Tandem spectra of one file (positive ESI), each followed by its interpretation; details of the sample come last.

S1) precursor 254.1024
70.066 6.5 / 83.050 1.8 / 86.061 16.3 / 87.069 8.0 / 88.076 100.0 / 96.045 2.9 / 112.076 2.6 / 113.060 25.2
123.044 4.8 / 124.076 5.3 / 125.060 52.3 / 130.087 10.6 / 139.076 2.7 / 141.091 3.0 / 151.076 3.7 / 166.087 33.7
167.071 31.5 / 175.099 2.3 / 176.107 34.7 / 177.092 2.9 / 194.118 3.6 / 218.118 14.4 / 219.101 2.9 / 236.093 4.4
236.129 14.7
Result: Composition C12H16NO5+; not identified further. RT = 5.1 min.
Peaks:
  m/z 236.093 C12H14NO4+ (H2O lost)
  m/z 176.107 C11H14NO+ (CH2O4 lost)
  m/z 167.071 C9H11O3+ (C3H5NO2 lost)
  m/z 166.087 C9H12NO2+ (C3H4O3 lost)
  m/z 130.087 C6H12NO2+
  m/z 125.060 C7H9O2+
  m/z 124.076 C7H10NO+
  m/z 123.044 C7H7O2+
  m/z 113.060 C6H9O2+
  m/z 88.076 C4H10NO+
  m/z 86.061 C4H8NO+
  m/z 70.066 C4H8N+

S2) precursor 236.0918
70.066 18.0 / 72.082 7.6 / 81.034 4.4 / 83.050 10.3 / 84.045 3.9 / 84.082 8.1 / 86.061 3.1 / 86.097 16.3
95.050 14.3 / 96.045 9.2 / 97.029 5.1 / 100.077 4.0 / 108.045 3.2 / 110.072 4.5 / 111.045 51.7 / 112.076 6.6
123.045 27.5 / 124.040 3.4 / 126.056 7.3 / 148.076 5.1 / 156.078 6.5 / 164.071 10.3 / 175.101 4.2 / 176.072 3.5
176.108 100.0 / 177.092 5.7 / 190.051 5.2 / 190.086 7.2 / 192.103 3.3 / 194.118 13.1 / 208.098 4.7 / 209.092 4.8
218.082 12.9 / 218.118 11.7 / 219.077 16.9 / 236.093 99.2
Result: Composition C12H14NO4+; not identified further. RT = 5.1 min.
Peaks:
  m/z 236.093 precursor
  m/z 218.082 C12H12NO3+ (H2O lost)
  m/z 208.098 C11H14NO3+ (CO lost)
  m/z 190.051 C10H8NO3+ (C2H6O lost)
  m/z 177.092 C11H13O2+ (CHNO2 lost)
  m/z 164.071 C9H10NO2+ (C3H4O2 lost)
  m/z 148.076 C9H10NO+ (C3H4O3 lost)
  m/z 126.056 C6H8NO2+
  m/z 123.045 C7H7O2+
  m/z 112.076 C6H10NO+
  m/z 111.045 C6H7O2+
  m/z 100.077 C5H10NO+
  m/z 97.029 C5H5O2+
  m/z 96.045 C5H6NO+
  m/z 95.050 C6H7O+
  m/z 84.082 C5H10N+
  m/z 83.050 C5H7O+
  m/z 81.034 C5H5O+
  m/z 72.082 C4H10N+
  m/z 70.066 C4H8N+

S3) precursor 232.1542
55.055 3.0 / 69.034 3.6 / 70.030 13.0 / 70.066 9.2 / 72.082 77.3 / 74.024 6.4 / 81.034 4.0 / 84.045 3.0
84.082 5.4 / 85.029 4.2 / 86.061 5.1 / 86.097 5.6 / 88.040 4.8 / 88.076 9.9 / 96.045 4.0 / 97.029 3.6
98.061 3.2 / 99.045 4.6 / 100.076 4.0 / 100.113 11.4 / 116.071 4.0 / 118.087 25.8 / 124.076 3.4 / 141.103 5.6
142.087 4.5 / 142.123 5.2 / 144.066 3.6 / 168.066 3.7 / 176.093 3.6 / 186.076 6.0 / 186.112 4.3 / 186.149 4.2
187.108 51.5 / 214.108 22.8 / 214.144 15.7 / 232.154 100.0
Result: Composition C11H22NO4+; not identified further. Likely class: Carboxylic acids and derivatives. RT = 5.1 min.
Peaks:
  m/z 232.154 precursor
  m/z 214.144 C11H20NO3+ (H2O lost)
  m/z 186.149 C10H20NO2+ (CH2O2 lost)
  m/z 186.112 C9H16NO3+ (C2H6O lost)
  m/z 176.093 C7H14NO4+ (C4H8 lost)
  m/z 144.066 C6H10NO3+ (C5H12O lost)
  m/z 142.123 C8H16NO+ (C3H6O3 lost)
  m/z 142.087 C7H12NO2+ (C4H10O2 lost)
  m/z 124.076 C7H10NO+
  m/z 118.087 C5H12NO2+
  m/z 116.071 C5H10NO2+
  m/z 100.113 C6H14N+
  m/z 100.076 C5H10NO+
  m/z 99.045 C5H7O2+
  m/z 98.061 C5H8NO+
  m/z 97.029 C5H5O2+
  m/z 96.045 C5H6NO+
  m/z 88.076 C4H10NO+
  m/z 88.040 C3H6NO2+
  m/z 86.097 C5H12N+
  m/z 86.061 C4H8NO+
  m/z 85.029 C4H5O2+
  m/z 84.082 C5H10N+
  m/z 81.034 C5H5O+
  m/z 74.024 C2H4NO2+
  m/z 72.082 C4H10N+
  m/z 70.066 C4H8N+
  m/z 70.030 C3H4NO+
  m/z 69.034 C4H5O+

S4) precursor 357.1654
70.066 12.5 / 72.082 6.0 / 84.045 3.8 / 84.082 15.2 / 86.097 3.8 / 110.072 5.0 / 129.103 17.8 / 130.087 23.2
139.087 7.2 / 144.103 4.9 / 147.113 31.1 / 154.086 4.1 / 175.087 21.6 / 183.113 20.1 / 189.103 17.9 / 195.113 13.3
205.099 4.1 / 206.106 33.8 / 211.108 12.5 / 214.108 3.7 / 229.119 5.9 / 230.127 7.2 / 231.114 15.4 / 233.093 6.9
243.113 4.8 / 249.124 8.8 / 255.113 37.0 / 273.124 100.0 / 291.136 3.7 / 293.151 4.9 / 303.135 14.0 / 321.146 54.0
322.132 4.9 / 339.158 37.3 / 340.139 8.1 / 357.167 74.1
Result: Composition C16H25N2O7+; not identified further. RT = 5.2 min.
Peaks:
  m/z 357.167 precursor
  m/z 321.146 C16H21N2O5+ (2 H2O lost)
  m/z 303.135 C16H19N2O4+ (3 H2O lost)
  m/z 293.151 C15H21N2O4+ (CH2O2 + H2O lost)
  m/z 273.124 C15H17N2O3+ (CH8O4 lost)
  m/z 255.113 C15H15N2O2+
  m/z 249.124 C13H17N2O3+
  m/z 243.113 C14H15N2O2+
  m/z 231.114 C13H15N2O2+
  m/z 229.119 C10H17N2O4+
  m/z 211.108 C10H15N2O3+
  m/z 206.106 C11H14N2O2+•
  m/z 205.099 C11H13N2O2+
  m/z 195.113 C10H15N2O2+
  m/z 189.103 C11H13N2O+
  m/z 183.113 C9H15N2O2+
  m/z 175.087 C10H11N2O+
  m/z 154.086 C8H12NO2+
  m/z 147.113 C6H15N2O2+
  m/z 144.103 C7H14NO2+
  m/z 139.087 C7H11N2O+
  m/z 130.087 C6H12NO2+
  m/z 129.103 C6H13N2O+
  m/z 84.082 C5H10N+
  m/z 72.082 C4H10N+
  m/z 70.066 C4H8N+

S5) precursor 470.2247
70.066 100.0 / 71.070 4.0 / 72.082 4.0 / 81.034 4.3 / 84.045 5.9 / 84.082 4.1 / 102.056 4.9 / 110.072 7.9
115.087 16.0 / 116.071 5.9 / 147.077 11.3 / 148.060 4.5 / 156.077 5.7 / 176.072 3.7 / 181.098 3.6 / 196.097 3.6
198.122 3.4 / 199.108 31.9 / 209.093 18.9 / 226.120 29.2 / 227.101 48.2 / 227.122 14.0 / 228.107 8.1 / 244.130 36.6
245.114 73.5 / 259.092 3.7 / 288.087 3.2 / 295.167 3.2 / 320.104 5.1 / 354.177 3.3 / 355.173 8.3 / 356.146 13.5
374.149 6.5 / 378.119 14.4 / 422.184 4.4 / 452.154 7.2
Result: Ion C20H32N5O8+, likely [M+H]+ of C20H31N5O8; structure open. Likely class: Polypeptides. RT = 5.2 min.
Peaks:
  m/z 356.146 C15H22N3O7+
  m/z 245.114 C10H17N2O5+
  m/z 244.130 C10H18N3O4+
  m/z 226.120 C10H16N3O3+
  m/z 209.093 C10H13N2O3+
  m/z 199.108 C9H15N2O3+
  m/z 156.077 C6H10N3O2+
  m/z 148.060 C5H10NO4+
  m/z 147.077 C5H11N2O3+
  m/z 116.071 C5H10NO2+
  m/z 115.087 C5H11N2O+
  m/z 110.072 C5H8N3+
  m/z 102.056 C4H8NO2+
  m/z 84.082 C5H10N+
  m/z 84.045 C4H6NO+
  m/z 81.034 C5H5O+
  m/z 70.066 C4H8N+

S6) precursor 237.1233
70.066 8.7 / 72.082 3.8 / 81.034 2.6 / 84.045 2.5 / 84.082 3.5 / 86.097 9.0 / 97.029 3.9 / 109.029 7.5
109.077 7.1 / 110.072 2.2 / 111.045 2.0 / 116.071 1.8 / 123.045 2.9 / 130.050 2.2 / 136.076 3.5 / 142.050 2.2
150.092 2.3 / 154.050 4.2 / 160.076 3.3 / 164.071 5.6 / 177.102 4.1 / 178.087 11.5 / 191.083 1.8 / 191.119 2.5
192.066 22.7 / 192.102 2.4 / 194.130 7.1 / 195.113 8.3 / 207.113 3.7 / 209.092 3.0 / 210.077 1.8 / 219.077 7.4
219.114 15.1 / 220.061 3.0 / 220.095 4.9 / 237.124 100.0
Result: Composition C12H17N2O3+; not identified further. RT = 5.2 min.
Peaks:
  m/z 237.124 precursor
  m/z 219.114 C12H15N2O2+ (H2O lost)
  m/z 209.092 C10H13N2O3+ (C2H4 lost)
  m/z 207.113 C11H15N2O2+ (CH2O lost)
  m/z 195.113 C10H15N2O2+ (C2H2O lost)
  m/z 192.102 C11H14NO2+ (CH3NO lost)
  m/z 192.066 C10H10NO3+ (C2H7N lost)
  m/z 191.119 C11H15N2O+ (CH2O2 lost)
  m/z 191.083 C10H11N2O2+ (C2H6O lost)
  m/z 178.087 C10H12NO2+ (C2H5NO lost)
  m/z 177.102 C10H13N2O+ (C2H4O2 lost)
  m/z 164.071 C9H10NO2+ (C3H7NO lost)
  m/z 160.076 C10H10NO+ (C2H7NO2 lost)
  m/z 154.050 C7H8NO3+ (C5H9N lost)
  m/z 150.092 C9H12NO+ (C3H5NO2 lost)
  m/z 142.050 C6H8NO3+ (C6H9N lost)
  m/z 136.076 C8H10NO+
  m/z 130.050 C5H8NO3+
  m/z 123.045 C7H7O2+
  m/z 116.071 C5H10NO2+
  m/z 111.045 C6H7O2+
  m/z 109.077 C6H9N2+
  m/z 109.029 C6H5O2+
  m/z 97.029 C5H5O2+
  m/z 86.097 C5H12N+
  m/z 84.082 C5H10N+
  m/z 84.045 C4H6NO+
  m/z 81.034 C5H5O+
  m/z 72.082 C4H10N+
  m/z 70.066 C4H8N+

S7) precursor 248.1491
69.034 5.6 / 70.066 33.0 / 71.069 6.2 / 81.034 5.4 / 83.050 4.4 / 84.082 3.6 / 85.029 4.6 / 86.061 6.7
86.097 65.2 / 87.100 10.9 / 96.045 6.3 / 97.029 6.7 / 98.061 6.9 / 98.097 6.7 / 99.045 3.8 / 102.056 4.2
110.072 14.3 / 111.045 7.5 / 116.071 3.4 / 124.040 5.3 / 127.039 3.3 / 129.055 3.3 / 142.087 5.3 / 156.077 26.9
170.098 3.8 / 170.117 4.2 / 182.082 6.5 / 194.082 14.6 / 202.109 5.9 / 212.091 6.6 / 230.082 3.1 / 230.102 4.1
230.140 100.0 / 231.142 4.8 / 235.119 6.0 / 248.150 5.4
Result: Composition C11H22NO5+; not identified further. Another ion of the same compound would help confirm this. RT = 5.2 min.
Peaks:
  m/z 248.150 precursor
  m/z 230.140 C11H20NO4+ (H2O lost)
  m/z 202.109 C9H16NO4+ (C2H6O lost)
  m/z 182.082 C9H12NO3+ (C2H10O2 lost)
  m/z 170.117 C9H16NO2+ (C2H6O3 lost)
  m/z 142.087 C7H12NO2+
  m/z 124.040 C6H6NO2+
  m/z 111.045 C6H7O2+
  m/z 102.056 C4H8NO2+
  m/z 98.097 C6H12N+
  m/z 98.061 C5H8NO+
  m/z 97.029 C5H5O2+
  m/z 96.045 C5H6NO+
  m/z 86.097 C5H12N+
  m/z 86.061 C4H8NO+
  m/z 85.029 C4H5O2+
  m/z 83.050 C5H7O+
  m/z 81.034 C5H5O+
  m/z 70.066 C4H8N+
  m/z 69.034 C4H5O+

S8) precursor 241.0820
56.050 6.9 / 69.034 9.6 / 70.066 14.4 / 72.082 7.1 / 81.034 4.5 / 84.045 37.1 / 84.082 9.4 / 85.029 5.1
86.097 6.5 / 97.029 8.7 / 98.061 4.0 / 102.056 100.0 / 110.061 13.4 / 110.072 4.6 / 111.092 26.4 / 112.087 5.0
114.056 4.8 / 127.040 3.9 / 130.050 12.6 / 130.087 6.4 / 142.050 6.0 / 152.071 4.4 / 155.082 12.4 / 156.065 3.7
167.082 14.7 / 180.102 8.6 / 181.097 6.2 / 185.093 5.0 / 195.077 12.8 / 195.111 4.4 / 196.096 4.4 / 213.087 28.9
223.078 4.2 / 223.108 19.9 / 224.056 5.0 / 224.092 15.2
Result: Composition C10H13N2O5+; not identified further. RT = 5.2 min.
Peaks:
  m/z 224.056 C10H10NO5+ (NH3 lost)
  m/z 213.087 C9H13N2O4+ (CO lost)
  m/z 195.077 C9H11N2O3+ (CH2O2 lost)
  m/z 185.093 C8H13N2O3+ (C2O2 lost)
  m/z 167.082 C8H11N2O2+ (C2H2O3 lost)
  m/z 155.082 C7H11N2O2+ (C3H2O3 lost)
  m/z 152.071 C8H10NO2+ (C2H3NO3 lost)
  m/z 142.050 C6H8NO3+ (C4H5NO2 lost)
  m/z 130.050 C5H8NO3+
  m/z 114.056 C5H8NO2+
  m/z 111.092 C6H11N2+
  m/z 110.061 C6H8NO+
  m/z 102.056 C4H8NO2+
  m/z 98.061 C5H8NO+
  m/z 97.029 C5H5O2+
  m/z 85.029 C4H5O2+
  m/z 84.082 C5H10N+
  m/z 84.045 C4H6NO+
  m/z 81.034 C5H5O+
  m/z 72.082 C4H10N+
  m/z 70.066 C4H8N+
  m/z 69.034 C4H5O+
  m/z 56.050 C3H6N+

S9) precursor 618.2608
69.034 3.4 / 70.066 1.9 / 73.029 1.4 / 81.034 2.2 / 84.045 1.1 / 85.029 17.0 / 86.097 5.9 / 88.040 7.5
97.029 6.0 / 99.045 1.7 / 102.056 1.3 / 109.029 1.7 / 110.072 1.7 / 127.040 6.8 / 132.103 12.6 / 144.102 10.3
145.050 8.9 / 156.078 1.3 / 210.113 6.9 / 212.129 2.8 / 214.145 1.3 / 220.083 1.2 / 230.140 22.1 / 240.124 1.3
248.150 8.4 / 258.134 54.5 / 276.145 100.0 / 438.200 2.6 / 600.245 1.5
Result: Composition C24H44NO17+; not identified further. RT = 5.2 min.
Peaks:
  m/z 276.145 C12H22NO6+
  m/z 258.134 C12H20NO5+
  m/z 248.150 C11H22NO5+
  m/z 230.140 C11H20NO4+
  m/z 210.113 C11H16NO3+
  m/z 145.050 C6H9O4+
  m/z 144.102 C7H14NO2+
  m/z 132.103 C6H14NO2+
  m/z 127.040 C6H7O3+
  m/z 97.029 C5H5O2+
  m/z 88.040 C3H6NO2+
  m/z 86.097 C5H12N+
  m/z 85.029 C4H5O2+

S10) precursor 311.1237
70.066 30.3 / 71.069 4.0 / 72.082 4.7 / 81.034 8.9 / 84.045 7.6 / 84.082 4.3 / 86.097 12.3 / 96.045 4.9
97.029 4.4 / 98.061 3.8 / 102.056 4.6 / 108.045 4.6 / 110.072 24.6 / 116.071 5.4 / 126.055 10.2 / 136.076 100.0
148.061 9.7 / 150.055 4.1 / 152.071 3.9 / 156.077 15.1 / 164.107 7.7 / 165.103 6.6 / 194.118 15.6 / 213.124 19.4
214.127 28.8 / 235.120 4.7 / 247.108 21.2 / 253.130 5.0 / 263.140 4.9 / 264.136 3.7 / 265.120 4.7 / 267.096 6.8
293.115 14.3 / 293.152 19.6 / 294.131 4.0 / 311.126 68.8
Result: Composition C14H19N2O6+; not identified further. Likely class: Carboxylic acids and derivatives. RT = 5.2 min.
Peaks:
  m/z 311.126 precursor
  m/z 293.115 C14H17N2O5+ (H2O lost)
  m/z 265.120 C13H17N2O4+ (CH2O2 lost)
  m/z 247.108 C13H15N2O3+ (CH2O2 + H2O lost)
  m/z 213.124 C10H17N2O3+ (C4H2O3 lost)
  m/z 194.118 C11H16NO2+
  m/z 165.103 C9H13N2O+
  m/z 164.107 C10H14NO+
  m/z 150.055 C8H8NO2+
  m/z 148.061 C5H10NO4+
  m/z 136.076 C8H10NO+
  m/z 126.055 C6H8NO2+
  m/z 116.071 C5H10NO2+
  m/z 108.045 C6H6NO+
  m/z 102.056 C4H8NO2+
  m/z 97.029 C5H5O2+
  m/z 96.045 C5H6NO+
  m/z 86.097 C5H12N+
  m/z 84.082 C5H10N+
  m/z 84.045 C4H6NO+
  m/z 81.034 C5H5O+
  m/z 72.082 C4H10N+
  m/z 70.066 C4H8N+

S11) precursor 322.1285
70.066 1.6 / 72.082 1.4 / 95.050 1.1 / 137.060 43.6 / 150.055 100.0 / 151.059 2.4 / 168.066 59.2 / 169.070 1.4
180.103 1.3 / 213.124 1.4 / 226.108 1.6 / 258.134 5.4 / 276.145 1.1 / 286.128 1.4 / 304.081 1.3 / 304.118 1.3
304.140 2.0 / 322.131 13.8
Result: Ion C16H20NO6+, likely [M+H]+ of C16H19NO6; structure open. RT = 5.3 min.
Peaks:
  m/z 322.131 precursor
  m/z 168.066 C8H10NO3+
  m/z 150.055 C8H8NO2+
  m/z 137.060 C8H9O2+

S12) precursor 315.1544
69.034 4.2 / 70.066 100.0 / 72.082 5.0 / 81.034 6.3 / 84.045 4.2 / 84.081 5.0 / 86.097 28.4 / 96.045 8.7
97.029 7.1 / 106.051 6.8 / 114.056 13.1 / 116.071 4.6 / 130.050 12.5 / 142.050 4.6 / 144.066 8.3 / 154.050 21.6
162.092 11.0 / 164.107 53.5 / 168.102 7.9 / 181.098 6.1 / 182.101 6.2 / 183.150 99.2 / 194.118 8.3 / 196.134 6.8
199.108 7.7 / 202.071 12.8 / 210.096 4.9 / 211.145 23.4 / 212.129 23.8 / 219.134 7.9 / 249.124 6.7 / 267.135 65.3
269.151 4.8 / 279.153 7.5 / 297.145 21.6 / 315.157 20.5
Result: Composition C14H23N2O6+; not identified further. RT = 5.3 min.
Peaks:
  m/z 315.157 precursor
  m/z 297.145 C14H21N2O5+ (H2O lost)
  m/z 269.151 C13H21N2O4+ (CH2O2 lost)
  m/z 267.135 C13H19N2O4+ (CH4O2 lost)
  m/z 249.124 C13H17N2O3+ (CH6O3 lost)
  m/z 219.134 C9H19N2O4+ (C5H4O2 lost)
  m/z 212.129 C11H18NO3+
  m/z 211.145 C11H19N2O2+
  m/z 202.071 C8H12NO5+
  m/z 199.108 C9H15N2O3+
  m/z 196.134 C11H18NO2+
  m/z 194.118 C11H16NO2+
  m/z 183.150 C10H19N2O+
  m/z 181.098 C9H13N2O2+
  m/z 168.102 C9H14NO2+
  m/z 164.107 C10H14NO+
  m/z 162.092 C10H12NO+
  m/z 154.050 C7H8NO3+
  m/z 144.066 C6H10NO3+
  m/z 142.050 C6H8NO3+
  m/z 130.050 C5H8NO3+
  m/z 116.071 C5H10NO2+
  m/z 114.056 C5H8NO2+
  m/z 106.051 C3H8NO3+
  m/z 97.029 C5H5O2+
  m/z 96.045 C5H6NO+
  m/z 86.097 C5H12N+
  m/z 84.081 C5H10N+
  m/z 84.045 C4H6NO+
  m/z 81.034 C5H5O+
  m/z 72.082 C4H10N+
  m/z 70.066 C4H8N+
  m/z 69.034 C4H5O+

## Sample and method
Source given for the study: cereal vinegar sediment (food)
Mass spectrometer: Q Exactive HF-X
Material: cereal vinegar sediment
Extract: 80% methanol
Method: positive mode, HSS T3, Q Exactive HF-X
Data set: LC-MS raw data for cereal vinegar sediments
